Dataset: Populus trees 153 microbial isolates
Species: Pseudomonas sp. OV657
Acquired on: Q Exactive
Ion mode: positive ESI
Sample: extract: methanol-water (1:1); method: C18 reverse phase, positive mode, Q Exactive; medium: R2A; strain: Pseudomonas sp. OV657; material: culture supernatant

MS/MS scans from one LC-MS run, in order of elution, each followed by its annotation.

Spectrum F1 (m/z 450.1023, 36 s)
178.0723=299 [C7H8N5O+] | 206.0672=104 [C8H8N5O2+] | 238.0934=1000 [C9H12N5O3+]
239.0975=58 | 303.1298=21
Ion formula C14H21N5O10P+; adduct and structure open. Class: Purine nucleotides. Confidence 0.94.

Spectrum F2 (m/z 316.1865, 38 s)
116.0705=330 [C5H10NO2+] | 118.0862=72 [C5H12NO2+] | 128.1071=38
129.1022=116 [C6H13N2O+] | 132.1018=87 [C6H14NO2+] | 155.1178=60 [C8H15N2O+]
157.0972=675 [C7H13N2O2+] | 167.0815=76 [C8H11N2O2+] | 169.1333=187 [C9H17N2O+]
171.0764=39 | 171.1128=131 [C8H15N2O2+] | 173.1284=235 [C8H17N2O2+]
175.1184=36 | 183.1128=96 [C9H15N2O2+] | 183.1491=39
185.0920=1000 [C8H13N2O3+] | 186.0948=36 | 197.1283=91 [C10H17N2O2+]
199.0713=215 [C8H11N2O4+] | 199.1077=183 [C9H15N2O3+] | 199.1440=215 [C10H19N2O2+]
201.1233=152 [C9H17N2O3+] | 203.1025=288 [C8H15N2O4+] | 211.1438=41 [C11H19N2O2+]
213.1229=41 [C10H17N2O3+] | 215.1390=175 [C10H19N2O3+] | 217.1176=38
217.1288=83 | 219.1340=560 [C9H19N2O4+] | 227.1391=39
229.1185=42 [C10H17N2O4+] | 270.1449=61 [C12H20N3O4+] | 280.1645=39
298.1398=47 | 298.1763=114 [C14H24N3O4+] | 316.1855=425 [C14H26N3O5+ precursor]
Likely formula C14H25N3O5 ([M+H]+, ion C14H26N3O5+). Confidence 0.99.

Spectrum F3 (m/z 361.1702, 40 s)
110.0710=62 [C5H8N3+] | 115.0502=280 [C4H7N2O2+] | 129.0656=56 [C5H9N2O2+]
129.1021=103 [C6H13N2O+] | 130.0500=65 [C5H8NO3+] | 132.1019=72 [C6H14NO2+]
134.0447=135 [C4H8NO4+] | 136.0756=76 [C8H10NO+] | 145.0496=64 [C6H9O4+]
147.0762=52 [C5H11N2O3+] | 148.0604=62 [C5H10NO4+] | 157.0608=354 [C6H9N2O3+]
183.1127=268 [C9H15N2O2+] | 184.0715=214 [C7H10N3O3+] | 185.0556=376 [C7H9N2O4+]
185.0921=62 [C8H13N2O3+] | 185.1647=276 [C10H21N2O+] | 187.1440=65 [C9H19N2O2+]
201.1229=119 [C9H17N2O3+] | 202.0820=111 [C7H12N3O4+] | 211.1078=66 [C10H15N2O3+]
212.0666=281 [C8H10N3O4+] | 212.0916=64 [C10H14NO4+] | 213.1593=55 [C11H21N2O2+]
215.1027=85 [C9H15N2O4+] | 215.1387=68 [C10H19N2O3+] | 229.1182=133 [C10H17N2O4+]
230.0771=1000 [C8H12N3O5+] | 231.0611=114 [C8H11N2O6+] | 231.0800=55
246.1449=57 [C10H20N3O4+] | 252.1338=51 [C12H18N3O3+] | 280.1290=526 [C13H18N3O4+]
298.1396=565 [C13H20N3O5+] | 326.1345=202 [C14H20N3O6+] | 344.1448=55 [C14H22N3O7+]
Likely formula C14H24N4O7 ([M+H]+, ion C14H25N4O7+). Confidence 0.99.

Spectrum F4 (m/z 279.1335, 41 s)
102.0549=10 [C4H8NO2+] | 107.0492=8 [C7H7O+] | 110.0711=16
116.0706=91 [C5H10NO2+] | 120.0807=21 [C8H10N+] | 123.0803=15 [C8H11O+]
129.1021=28 [C6H13N2O+] | 132.0652=9 [C5H10NO3+] | 136.0757=131 [C8H10NO+]
146.0594=8 [C9H8NO+] | 149.0234=10 [C8H5O3+] | 162.0912=21 [C10H12NO+]
164.0703=8 [C9H10NO2+] | 164.9845=11 | 165.0546=31 [C9H9O3+]
167.0817=13 [C8H11N2O2+] | 174.0551=7 [C10H8NO2+] | 175.0865=22 [C10H11N2O+]
182.0811=121 [C9H12NO3+] | 189.9929=21 | 191.0815=21 [C10H11N2O2+]
208.0968=38 [C11H14NO3+] | 215.0847=35 | 215.9116=18
219.0761=25 [C11H11N2O3+] | 233.1284=149 [C13H17N2O2+] | 234.1331=11
237.1206=11 | 243.1344=11 | 261.0871=61
261.1234=50 [C14H17N2O3+] | 261.1510=37 | 262.0907=16
262.1058=9 | 262.1536=8 | 279.1338=1000 [C14H19N2O4+ precursor]
Likely formula C14H18N2O4 ([M+H]+, ion C14H19N2O4+). Class: Carboxylic acids and derivatives. Confidence 0.98.
Structure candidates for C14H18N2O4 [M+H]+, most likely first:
  0.43 prolyltyrosine, O=C(O)C(Cc1ccc(O)cc1)NC(=O)C1CCCN1
  0.57 something else

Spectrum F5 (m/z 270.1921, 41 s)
182.1651=13 | 183.1491=35 [C10H19N2O+] | 210.1599=16 [C11H20N3O+]
211.1440=392 [C11H19N2O2+] | 212.1476=23 | 228.1707=10
253.1658=134 [C12H21N4O2+] | 254.1692=10 | 270.1923=1000 [C12H24N5O2+ precursor]
Likely formula C12H23N5O2 ([M+H]+, ion C12H24N5O2+). Class: Carboxylic acids and derivatives. Confidence 0.99.
Structure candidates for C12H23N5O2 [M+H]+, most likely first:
  0.42 cyclo(L-Leu-Arg), CC(C)CC1NC(=O)C(CCCNC(=N)N)NC1=O
  0.04 CCC(C)C1NC(=O)C(CCCNC(=N)N)NC1=O (in silico)
  0.54 something else
